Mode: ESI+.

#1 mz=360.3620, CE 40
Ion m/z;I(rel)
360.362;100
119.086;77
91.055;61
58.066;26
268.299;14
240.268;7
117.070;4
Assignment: Ion C25H46N+, likely [M]+ of C25H46N; structure open. Likely class: Benzene and substituted derivatives. Eluted at 242 s.
Fragment ions: m/z 58.066 C3H8N+; m/z 91.055 C7H7+; m/z 117.070 C9H9+; m/z 119.086 C9H11+; m/z 240.268 C16H34N+; m/z 268.299 C18H38N+ (C7H8 lost); m/z 360.362 C25H46N+ precursor
Candidates for C25H46N [M]+, with the chance of each: (4-ethylphenyl)methyl-dimethyl-tetradecylazanium, CCCCCCCCCCCCCC[N+](C)(C)Cc1ccc(CC)cc1: 0.49; Cetalkonium, CCCCCCCCCCCCCCCC[N+](C)(C)Cc1ccccc1: 0.13; not listed: 0.38

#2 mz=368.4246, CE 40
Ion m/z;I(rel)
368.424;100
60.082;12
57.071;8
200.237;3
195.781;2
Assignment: The ion is C25H54N+. Likely class: Organonitrogen compounds. Eluted at 246 s.
Fragment ions: m/z 57.071 C4H9+; m/z 60.082 C3H10N+; m/z 200.237 C13H30N+; m/z 368.424 C25H54N+ precursor
Candidates for C25H54N [M]+, with the chance of each: docosyl(trimethyl)azanium, CCCCCCCCCCCCCCCCCCCCCC[N+](C)(C)C: 0.30; methyltrioctylammonium, CCCCCCCC[N+](C)(CCCCCCCC)CCCCCCCC: 0.06; docosan-6-yl(trimethyl)azanium, CCCCCCCCCCCCCCCCC(CCCCC)[N+](C)(C)C: 0.03; not listed: 0.61

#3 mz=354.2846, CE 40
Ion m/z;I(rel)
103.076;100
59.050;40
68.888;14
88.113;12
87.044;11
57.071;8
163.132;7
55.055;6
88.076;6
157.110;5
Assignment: Ion C17H40NO6+, likely [M+NH4]+ of C17H36O6; structure open. Likely class: Organooxygen compounds. Eluted at 247 s.
Fragment ions: m/z 55.055 C4H7+; m/z 57.071 C4H9+; m/z 59.050 C3H7O+; m/z 87.044 C4H7O2+; m/z 103.076 C5H11O2+; m/z 163.132 C8H19O3+
Candidates for C17H36O6 [M+NH4]+, with the chance of each: CCCCOCCOCCOCOCCOCCOCCCC: 0.28; not listed: 0.72

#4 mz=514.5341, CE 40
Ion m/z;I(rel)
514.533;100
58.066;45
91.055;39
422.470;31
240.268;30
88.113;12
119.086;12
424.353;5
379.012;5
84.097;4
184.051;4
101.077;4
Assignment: Ion C36H68N+, likely [M]+ of C36H68N; structure open. Likely class: Benzene and substituted derivatives. Eluted at 248 s.
Fragment ions: m/z 58.066 C3H8N+; m/z 88.113 C5H14N+; m/z 91.055 C7H7+; m/z 119.086 C9H11+; m/z 240.268 C16H34N+; m/z 514.533 C36H68N+ precursor
Candidates for C36H68N [M]+, with the chance of each: benzyl-methyl-di(tetradecyl)azanium, CCCCCCCCCCCCCC[N+](C)(CCCCCCCCCCCCCC)Cc1ccccc1: 0.30; CCCCCCCCCCCCCCCCCCCCCCCCCCC[N+](C)(C)Cc1ccccc1 (in silico): 0.04; CCCCCCCCCCCCCCC[N+](C)(CCCCCCCCCCCCC)Cc1ccccc1 (in silico): 0.04; not listed: 0.62

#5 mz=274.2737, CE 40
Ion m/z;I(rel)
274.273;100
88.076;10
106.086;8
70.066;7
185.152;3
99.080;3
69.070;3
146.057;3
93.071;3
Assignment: The ion is C16H36NO2+. Likely class: Fatty Acyls. Eluted at 250 s.
Fragment ions: m/z 69.070 C5H9+; m/z 93.071 C7H9+; m/z 99.080 C6H11O+; m/z 274.273 C16H36NO2+ precursor

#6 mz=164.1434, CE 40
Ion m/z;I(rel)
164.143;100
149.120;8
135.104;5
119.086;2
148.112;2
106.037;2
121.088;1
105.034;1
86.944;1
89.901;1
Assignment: Ion C11H18N+, likely [M+H]+ of C11H17N; structure open. Eluted at 251 s.
Fragment ions: m/z 119.086 C9H11+ (C2H7N lost); m/z 121.088 C8H11N+•; m/z 135.104 C9H13N+•; m/z 148.112 C10H14N+ (CH4 lost); m/z 149.120 C10H15N+•; m/z 164.143 C11H18N+ precursor

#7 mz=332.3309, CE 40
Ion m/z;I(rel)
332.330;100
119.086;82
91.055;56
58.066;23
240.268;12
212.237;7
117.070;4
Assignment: Best ion formula, uncertain: C23H42N+. Eluted at 252 s.
Fragment ions: m/z 58.066 C3H8N+; m/z 91.055 C7H7+; m/z 117.070 C9H9+; m/z 119.086 C9H11+; m/z 212.237 C14H30N+; m/z 240.268 C16H34N+ (C7H8 lost); m/z 332.330 C23H42N+ precursor
Candidates for C23H42N [M]+, with the chance of each: dodecyl-[(4-ethylphenyl)methyl]-dimethylazanium, CCCCCCCCCCCC[N+](C)(C)Cc1ccc(CC)cc1: 0.27; Benzyl-dimethyl-tetradecylammonium, CCCCCCCCCCCCCC[N+](C)(C)Cc1ccccc1: 0.08; dodecyl-dimethyl-(1-phenylpropan-2-yl)azanium, CCCCCCCCCCCC[N+](C)(C)C(C)Cc1ccccc1: 0.06; not listed: 0.59

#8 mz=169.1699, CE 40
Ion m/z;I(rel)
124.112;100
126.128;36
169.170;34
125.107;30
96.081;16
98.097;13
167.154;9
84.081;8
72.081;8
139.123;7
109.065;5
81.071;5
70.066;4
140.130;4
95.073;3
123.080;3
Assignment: Ion C10H21N2+, likely [M+H]+ of C10H20N2; structure open. Eluted at 253 s.
Fragment ions: m/z 72.081 C4H10N+ (C6H11N lost); m/z 81.071 C6H9+ (C4H12N2 lost); m/z 84.081 C5H10N+ (C5H11N lost); m/z 96.081 C6H10N+ (C4H11N lost); m/z 98.097 C6H12N+ (C4H9N lost); m/z 124.112 C8H14N+ (C2H7N lost); m/z 125.107 C7H13N2+ (C3H8 lost); m/z 126.128 C8H16N+ (C2H5N lost); m/z 139.123 C8H15N2+ (C2H6 lost); m/z 169.170 C10H21N2+ precursor

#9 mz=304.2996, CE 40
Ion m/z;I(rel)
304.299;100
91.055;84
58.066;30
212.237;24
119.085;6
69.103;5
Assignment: Benzododecinium, CCCCCCCCCCCC[N+](C)(C)Cc1ccccc1 or a close isomer (C21H38N, [M]+). Eluted at 254 s.
Fragment ions: m/z 58.066 C3H8N+; m/z 91.055 C7H7+; m/z 119.085 C9H11+; m/z 212.237 C14H30N+ (C7H8 lost); m/z 304.299 C21H38N+ precursor
Candidates for C21H38N [M]+, with the chance of each: Benzododecinium, CCCCCCCCCCCC[N+](C)(C)Cc1ccccc1: 0.97; not listed: 0.03

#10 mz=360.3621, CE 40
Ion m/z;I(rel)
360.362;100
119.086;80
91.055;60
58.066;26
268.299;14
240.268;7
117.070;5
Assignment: Ion C25H46N+, likely [M]+ of C25H46N; structure open. Likely class: Benzene and substituted derivatives. Eluted at 258 s.
Fragment ions: m/z 58.066 C3H8N+; m/z 91.055 C7H7+; m/z 117.070 C9H9+; m/z 119.086 C9H11+; m/z 240.268 C16H34N+; m/z 268.299 C18H38N+ (C7H8 lost); m/z 360.362 C25H46N+ precursor
Candidates for C25H46N [M]+, with the chance of each: (4-ethylphenyl)methyl-dimethyl-tetradecylazanium, CCCCCCCCCCCCCC[N+](C)(C)Cc1ccc(CC)cc1: 0.49; Cetalkonium, CCCCCCCCCCCCCCCC[N+](C)(C)Cc1ccccc1: 0.13; not listed: 0.38

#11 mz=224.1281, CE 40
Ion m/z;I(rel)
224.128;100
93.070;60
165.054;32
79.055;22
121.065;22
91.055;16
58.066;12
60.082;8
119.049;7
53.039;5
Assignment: The ion is C12H18NO3+. Eluted at 258 s.
Fragment ions: m/z 53.039 C4H5+; m/z 58.066 C3H8N+; m/z 60.082 C3H10N+; m/z 79.055 C6H7+; m/z 91.055 C7H7+; m/z 93.070 C7H9+; m/z 119.049 C8H7O+; m/z 121.065 C8H9O+; m/z 165.054 C9H9O3+ (C3H9N lost); m/z 224.128 C12H18NO3+ precursor
Candidates for C12H18NO3 [M]+, with the chance of each: tyrosine betaine, C[N+](C)(C)C(Cc1ccc(O)cc1)C(=O)O: 0.10; C[N+](C)(C)CC(OC(=O)O)c1ccccc1 (in silico): 0.05; not listed: 0.85

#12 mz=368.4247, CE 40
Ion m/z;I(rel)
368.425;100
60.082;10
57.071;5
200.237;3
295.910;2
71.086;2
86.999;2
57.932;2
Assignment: The ion is C25H54N+. Likely class: Organonitrogen compounds. Eluted at 261 s.
Fragment ions: m/z 57.071 C4H9+; m/z 60.082 C3H10N+; m/z 71.086 C5H11+; m/z 200.237 C13H30N+; m/z 368.425 C25H54N+ precursor

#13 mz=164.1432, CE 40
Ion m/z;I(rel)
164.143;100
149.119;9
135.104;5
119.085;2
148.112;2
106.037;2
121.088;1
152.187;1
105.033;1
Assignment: Ion C11H18N+, likely [M+H]+ of C11H17N; structure open. Eluted at 266 s.
Fragment ions: m/z 119.085 C9H11+ (C2H7N lost); m/z 121.088 C8H11N+•; m/z 135.104 C9H13N+•; m/z 148.112 C10H14N+ (CH4 lost); m/z 149.119 C10H15N+•; m/z 164.143 C11H18N+ precursor

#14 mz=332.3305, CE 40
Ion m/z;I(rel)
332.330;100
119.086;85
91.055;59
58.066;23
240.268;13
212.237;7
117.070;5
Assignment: Best ion formula, uncertain: C23H42N+. Eluted at 268 s.
Fragment ions: m/z 58.066 C3H8N+; m/z 91.055 C7H7+; m/z 117.070 C9H9+; m/z 119.086 C9H11+; m/z 212.237 C14H30N+; m/z 240.268 C16H34N+ (C7H8 lost); m/z 332.330 C23H42N+ precursor

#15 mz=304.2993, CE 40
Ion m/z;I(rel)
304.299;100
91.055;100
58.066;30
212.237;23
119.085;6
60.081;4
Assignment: Benzododecinium, CCCCCCCCCCCC[N+](C)(C)Cc1ccccc1 or a close isomer (C21H38N, [M]+). Likely class: Benzene and substituted derivatives. Eluted at 269 s.
Fragment ions: m/z 58.066 C3H8N+; m/z 60.081 C3H10N+; m/z 91.055 C7H7+; m/z 119.085 C9H11+; m/z 212.237 C14H30N+ (C7H8 lost); m/z 304.299 C21H38N+ precursor
Candidates for C21H38N [M]+, with the chance of each: Benzododecinium, CCCCCCCCCCCC[N+](C)(C)Cc1ccccc1: 0.97; not listed: 0.03

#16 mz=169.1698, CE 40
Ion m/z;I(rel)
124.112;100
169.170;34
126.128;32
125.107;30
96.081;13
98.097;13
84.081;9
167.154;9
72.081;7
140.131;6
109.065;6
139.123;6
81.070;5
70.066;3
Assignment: Ion C10H21N2+, likely [M+H]+ of C10H20N2; structure open. Eluted at 270 s.
Fragment ions: m/z 72.081 C4H10N+ (C6H11N lost); m/z 81.070 C6H9+ (C4H12N2 lost); m/z 84.081 C5H10N+ (C5H11N lost); m/z 96.081 C6H10N+ (C4H11N lost); m/z 98.097 C6H12N+ (C4H9N lost); m/z 124.112 C8H14N+ (C2H7N lost); m/z 125.107 C7H13N2+ (C3H8 lost); m/z 126.128 C8H16N+ (C2H5N lost); m/z 139.123 C8H15N2+ (C2H6 lost); m/z 169.170 C10H21N2+ precursor

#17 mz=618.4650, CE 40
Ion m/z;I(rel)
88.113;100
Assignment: No confident match or formula. Eluted at 270 s.

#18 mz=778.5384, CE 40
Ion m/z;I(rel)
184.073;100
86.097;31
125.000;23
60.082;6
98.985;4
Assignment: Lipid: PC 36:6 (C44H76NO8P, [M+H]+). Eluted at 272 s.
Fragment ions: m/z 60.082 C3H10N+; m/z 86.097 C5H12N+; m/z 98.985 H4O4P+; m/z 125.000 C2H6O4P+; m/z 184.073 C5H15NO4P+

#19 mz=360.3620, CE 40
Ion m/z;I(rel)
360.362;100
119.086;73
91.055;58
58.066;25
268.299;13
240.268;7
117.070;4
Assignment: Ion C25H46N+, likely [M]+ of C25H46N; structure open. Likely class: Benzene and substituted derivatives. Eluted at 274 s.
Fragment ions: m/z 58.066 C3H8N+; m/z 91.055 C7H7+; m/z 117.070 C9H9+; m/z 119.086 C9H11+; m/z 240.268 C16H34N+; m/z 268.299 C18H38N+ (C7H8 lost); m/z 360.362 C25H46N+ precursor
Candidates for C25H46N [M]+, with the chance of each: (4-ethylphenyl)methyl-dimethyl-tetradecylazanium, CCCCCCCCCCCCCC[N+](C)(C)Cc1ccc(CC)cc1: 0.49; Cetalkonium, CCCCCCCCCCCCCCCC[N+](C)(C)Cc1ccccc1: 0.13; not listed: 0.38

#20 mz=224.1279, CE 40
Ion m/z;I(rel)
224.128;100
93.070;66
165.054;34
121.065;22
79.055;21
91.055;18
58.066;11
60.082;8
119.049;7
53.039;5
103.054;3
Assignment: The ion is C12H18NO3+. Eluted at 274 s.
Fragment ions: m/z 53.039 C4H5+; m/z 58.066 C3H8N+; m/z 60.082 C3H10N+; m/z 79.055 C6H7+; m/z 91.055 C7H7+; m/z 93.070 C7H9+; m/z 103.054 C8H7+; m/z 119.049 C8H7O+; m/z 121.065 C8H9O+; m/z 165.054 C9H9O3+ (C3H9N lost); m/z 224.128 C12H18NO3+ precursor
Candidates for C12H18NO3 [M]+, with the chance of each: tyrosine betaine, C[N+](C)(C)C(Cc1ccc(O)cc1)C(=O)O: 0.10; C[N+](C)(C)CC(OC(=O)O)c1ccccc1 (in silico): 0.05; not listed: 0.85

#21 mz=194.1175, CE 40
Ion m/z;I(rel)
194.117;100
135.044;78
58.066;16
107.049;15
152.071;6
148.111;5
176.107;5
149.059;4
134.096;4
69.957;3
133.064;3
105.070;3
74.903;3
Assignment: No annotation. Eluted at 277 s.

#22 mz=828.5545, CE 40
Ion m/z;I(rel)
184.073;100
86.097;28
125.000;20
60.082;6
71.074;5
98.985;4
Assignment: Lipid: PC 40:9 (C48H78NO8P, [M+H]+). Only the total of carbons and double bonds is known. Eluted at 280 s.
Fragment ions: m/z 60.082 C3H10N+; m/z 86.097 C5H12N+; m/z 98.985 H4O4P+; m/z 125.000 C2H6O4P+; m/z 184.073 C5H15NO4P+

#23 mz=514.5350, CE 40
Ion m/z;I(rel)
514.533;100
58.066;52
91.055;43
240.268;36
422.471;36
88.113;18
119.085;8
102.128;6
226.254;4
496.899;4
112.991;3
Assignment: Ion C36H68N+, likely [M]+ of C36H68N; structure open. Likely class: Benzene and substituted derivatives. Eluted at 281 s.
Fragment ions: m/z 58.066 C3H8N+; m/z 88.113 C5H14N+; m/z 91.055 C7H7+; m/z 102.128 C6H16N+; m/z 119.085 C9H11+; m/z 226.254 C15H32N+; m/z 240.268 C16H34N+; m/z 514.533 C36H68N+ precursor
Candidates for C36H68N [M]+, with the chance of each: benzyl-methyl-di(tetradecyl)azanium, CCCCCCCCCCCCCC[N+](C)(CCCCCCCCCCCCCC)Cc1ccccc1: 0.30; CCCCCCCCCCCCCCCCCCCCCCCCCCC[N+](C)(C)Cc1ccccc1 (in silico): 0.04; CCCCCCCCCCCCCCC[N+](C)(CCCCCCCCCCCCC)Cc1ccccc1 (in silico): 0.04; not listed: 0.62

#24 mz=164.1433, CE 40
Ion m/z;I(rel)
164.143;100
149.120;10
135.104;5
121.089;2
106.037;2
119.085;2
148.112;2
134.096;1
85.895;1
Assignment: Ion C11H18N+, likely [M+H]+ of C11H17N; structure open. Eluted at 281 s.
Fragment ions: m/z 119.085 C9H11+ (C2H7N lost); m/z 121.089 C8H11N+•; m/z 134.096 C9H12N+ (C2H6 lost); m/z 135.104 C9H13N+•; m/z 148.112 C10H14N+ (CH4 lost); m/z 149.120 C10H15N+•; m/z 164.143 C11H18N+ precursor

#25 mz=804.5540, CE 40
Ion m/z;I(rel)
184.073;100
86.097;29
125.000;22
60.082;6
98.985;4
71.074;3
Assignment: [M+H]+ of PC 38:7, C46H78NO8P (rule-based lipid annotation). Sum composition; the individual chains are not resolved. Eluted at 281 s.
Fragment ions: m/z 60.082 C3H10N+; m/z 86.097 C5H12N+; m/z 98.985 H4O4P+; m/z 125.000 C2H6O4P+; m/z 184.073 C5H15NO4P+

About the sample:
Species: Mus musculus
MS platform: Thermo Q Exactive Plus Orbitrap
Time: 2 weeks post-surgery
Method: positive ion mode, reversed phase C18
Treatment: sham surgery (control)
Material: heart
Genotype: Fgf21 floxed control (wild type)
Sample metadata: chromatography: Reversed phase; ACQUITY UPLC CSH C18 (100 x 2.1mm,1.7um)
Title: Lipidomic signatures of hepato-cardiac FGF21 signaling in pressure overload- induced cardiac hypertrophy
